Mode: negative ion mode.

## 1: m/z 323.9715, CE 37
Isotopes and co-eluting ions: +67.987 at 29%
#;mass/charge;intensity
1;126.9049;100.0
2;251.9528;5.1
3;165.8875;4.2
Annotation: Unknown. RT 27.9 min.

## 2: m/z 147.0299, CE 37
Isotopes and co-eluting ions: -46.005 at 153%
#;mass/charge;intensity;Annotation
1;129.0198;100.0;C5H5O4- loss of H2O
2;101.0240;82.2;C4H5O3- loss of CH2O2
3;131.1294;59.5;
4;110.0277;53.2;
Annotation: Ion formula C5H7O5-; adduct and structure open. Estimated probability 1.00. RT 24.6 min.

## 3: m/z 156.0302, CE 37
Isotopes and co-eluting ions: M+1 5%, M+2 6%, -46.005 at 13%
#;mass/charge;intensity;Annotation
1;84.0090;100.0;C3H2NO2- loss of C3H4O2
2;112.0406;84.9;C5H6NO2- loss of CO2
3;156.0302;49.9;C6H6NO4- (precursor)
4;98.0249;46.4;C4H4NO2- loss of C2H2O2
5;112.9929;22.2;
6;74.0251;22.1;C2H4NO2- loss of C4H2O2
7;54.0763;20.8;
Annotation: Ion formula C6H6NO4-; adduct and structure open. Estimated probability 1.00. RT 26.0 min.

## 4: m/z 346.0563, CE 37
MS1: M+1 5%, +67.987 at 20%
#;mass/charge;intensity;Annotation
1;78.9591;100.0;O3P-
2;96.9696;32.8;H2O4P-
3;346.0575;26.3;C10H13N5O7P- (precursor)
4;134.0473;13.1;C5H4N5-
5;100.9463;10.6;
Annotation: adenosine 5'-monophosphate, Nc1ncnc2c1ncn2C1OC(COP(=O)(O)O)C(O)C1O or a close isomer (C10H14N5O7P, [M-H]-). Likely class: Purine nucleotides. Estimated probability 0.96. RT 25.5 min.
Possible structures for C10H14N5O7P [M-H]- (probability): adenosine 5'-monophosphate, Nc1ncnc2c1ncn2C1OC(COP(=O)(O)O)C(O)C1O (42%) | something else (58%)

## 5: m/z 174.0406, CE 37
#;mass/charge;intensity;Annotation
1;102.0561;100.0;C4H8NO2- loss of C2O3
2;75.0087;4.8;C2H3O3- loss of C4H5NO2
3;116.0717;4.2;
Annotation: Ion formula C6H8NO5-; adduct and structure open. Estimated probability 1.00. RT 26.2 min.

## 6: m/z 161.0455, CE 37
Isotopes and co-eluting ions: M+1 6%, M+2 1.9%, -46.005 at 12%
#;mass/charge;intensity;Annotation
1;101.0242;100.0;C4H5O3- loss of C2H4O2
2;99.0451;45.9;C5H7O2- loss of CH2O3
3;59.0136;22.5;C2H3O2- loss of C4H6O3
4;161.0457;10.7;C6H9O5- (precursor)
5;143.0346;5.5;C6H7O4- loss of H2O
6;57.0341;5.3;C3H5O- loss of C3H4O4
7;141.8899;4.3;
Annotation: Ion formula C6H9O5-; adduct and structure open. Estimated probability 1.00. RT 23.7 min.

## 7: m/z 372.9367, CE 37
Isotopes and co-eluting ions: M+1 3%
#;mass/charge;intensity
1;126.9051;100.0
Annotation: No annotation. RT 23.7 min.

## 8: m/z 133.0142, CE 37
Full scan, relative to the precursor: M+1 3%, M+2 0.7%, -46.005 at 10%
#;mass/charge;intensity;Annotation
1;115.0038;100.0;C4H3O4- loss of H2O
2;71.0139;61.6;C3H3O2- loss of CH2O3
3;133.0147;22.2;C4H5O5- (precursor)
4;72.9931;17.4;C2HO3- loss of C2H4O2
5;89.0245;8.3;C3H5O3- loss of CO2
Annotation: Ion formula C4H5O5-; adduct and structure open. Likely class: Hydroxy acids and derivatives. Estimated probability 1.00. RT 24.2 min.

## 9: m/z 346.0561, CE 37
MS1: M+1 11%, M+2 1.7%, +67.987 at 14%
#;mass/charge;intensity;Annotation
1;78.9590;100.0;O3P-
2;346.0565;38.5;C10H13N5O7P- (precursor)
3;96.9696;28.1;H2O4P-
4;134.0473;10.1;C5H4N5-
Annotation: adenosine 5'-monophosphate, C10H14N5O7P, [M-H]-, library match (level 2). SMILES Nc1ncnc2c1ncn2C1OC(COP(=O)(O)O)C(O)C1O The isomer 3'-AMP (Nc1ncnc2c1ncn2C1OC(CO)C(OP(=O)(O)O)C1O) fits about as well. (Nucleosides, nucleotides, and analogues > Purine nucleotides). RT 26.0 min.

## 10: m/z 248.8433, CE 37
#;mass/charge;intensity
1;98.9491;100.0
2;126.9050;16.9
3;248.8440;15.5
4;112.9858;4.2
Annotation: No annotation. RT 23.6 min.

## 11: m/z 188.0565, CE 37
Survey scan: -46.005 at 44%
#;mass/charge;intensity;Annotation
1;128.0354;100.0;C5H6NO3- from *CC(NC(C)=O)C(=O)O
2;102.0559;57.5;C4H8NO2- loss of C3H2O3
3;59.0137;30.4;C2H3O2- acetate or sugar cross-ring ion
4;188.0563;26.7;C7H10NO5- (precursor)
5;144.0668;23.2;C6H10NO3- loss of CO2
6;72.0455;11.5;
7;100.0768;11.1;C5H10NO- loss of C2O4
8;170.0459;10.8;C7H8NO4- loss of H2O
Annotation: [M-H]- of N-acetyl-dl-glutamic acid (C7H11NO5); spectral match. C(=O)(O)C(CCC(=O)O)NC(C)=O. Belongs to Carboxylic acids and derivatives. RT 24.3 min.

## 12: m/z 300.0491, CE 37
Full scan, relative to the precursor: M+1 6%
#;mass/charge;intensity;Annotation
1;78.9590;100.0;O3P-
2;96.9696;32.3;H2O4P-
3;300.0497;24.8;C8H15NO9P- (precursor)
4;98.9490;6.0;
5;126.9052;5.7;
Annotation: Likely formula C8H16NO9P ([M-H]-, ion C8H15NO9P-). Likely class: Organooxygen compounds. Estimated probability 0.99. RT 24.4 min.
Possible structures for C8H16NO9P [M-H]- (probability): CC(=O)NC1C(O)OC(CO)C(O)C1OP(=O)(O)O (6%) | N-Acetyl-glucosamine 1-phosphate, CC(=O)NC1C(OP(=O)(O)O)OC(CO)C(O)C1O (6%) | something else (88%)

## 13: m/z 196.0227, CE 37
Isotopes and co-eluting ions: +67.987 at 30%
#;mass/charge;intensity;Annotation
1;196.0229;100.0;C6H7NNaO5- (precursor)
2;178.0123;56.3;C6H5NNaO4- loss of H2O
3;152.0332;23.4;C5H7NNaO3- loss of CO2
4;96.0089;11.8;C4H2NO2- loss of C2H5NaO3
Annotation: Likely formula C6H9NO5 ([M+Na-2H]-, ion C6H7NNaO5-). Likely class: Carboxylic acids and derivatives. Another ion of the same compound would help confirm this. Estimated probability 0.92. RT 26.1 min.

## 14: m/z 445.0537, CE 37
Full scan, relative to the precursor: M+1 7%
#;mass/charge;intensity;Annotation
1;78.9590;100.0;O3P- metaphosphate
2;445.0531;21.2;C11H19N4O11P2- (precursor)
3;201.9673;13.6;C2H6NO6P2-
4;384.0012;12.6;C9H12N3O10P2- from *P(=O)(O)OP(=O)(O)OCC1OC(n2ccc(N)nc2=O)C(O)C1O
5;322.0443;7.1;C9H13N3O8P- from *OP(=O)(O)OCC1OC(n2ccc(N)nc2=O)C(O)C1O
6;96.9698;5.2;H2O4P- dihydrogen phosphate
7;158.9262;4.8;
8;126.9053;4.7;
Annotation: Putatively Cdp-ethanolamine (C11H20N4O11P2, [M-H]-): NCCOP(=O)(O)OP(=O)(O)OCC1OC(n2ccc(N)nc2=O)C(O)C1O. Class: Pyrimidine nucleotides. RT 28.4 min.

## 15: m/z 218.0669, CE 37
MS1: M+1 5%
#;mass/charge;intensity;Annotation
1;74.0248;100.0;C2H4NO2- loss of C6H8O4
2;116.0352;33.0;C4H6NO3- loss of C4H6O3
3;126.9050;26.7;
4;156.0667;26.5;C7H10NO3- loss of CH2O3
5;50.9650;4.9;
Annotation: Likely formula C8H13NO6 ([M-H]-, ion C8H12NO6-). Likely class: Carboxylic acids and derivatives. Estimated probability 0.98. RT 25.9 min.
Possible structures for C8H13NO6 [M-H]- (probability): CC(O)(CC(=O)O)CC(=O)NCC(=O)O (13%) | something else (87%)

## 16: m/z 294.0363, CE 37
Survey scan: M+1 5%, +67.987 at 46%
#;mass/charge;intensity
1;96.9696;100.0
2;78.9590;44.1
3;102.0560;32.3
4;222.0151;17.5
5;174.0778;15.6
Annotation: Unknown. RT 23.7 min.

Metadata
Species: Mus musculus
Mass spectrometer: Thermo Q Exactive Plus Orbitrap
Preparation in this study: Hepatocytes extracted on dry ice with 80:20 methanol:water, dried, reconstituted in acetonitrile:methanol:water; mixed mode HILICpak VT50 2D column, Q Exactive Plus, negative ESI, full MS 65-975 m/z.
Genotype: GLS2 knockout
Time: 60 min after glutamine
Treatment: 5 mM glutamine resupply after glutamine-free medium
Material: primary hepatocytes
Run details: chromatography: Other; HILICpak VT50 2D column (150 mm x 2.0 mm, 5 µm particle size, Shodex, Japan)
Title: GLS2KO vs WT mouse hepatocytes
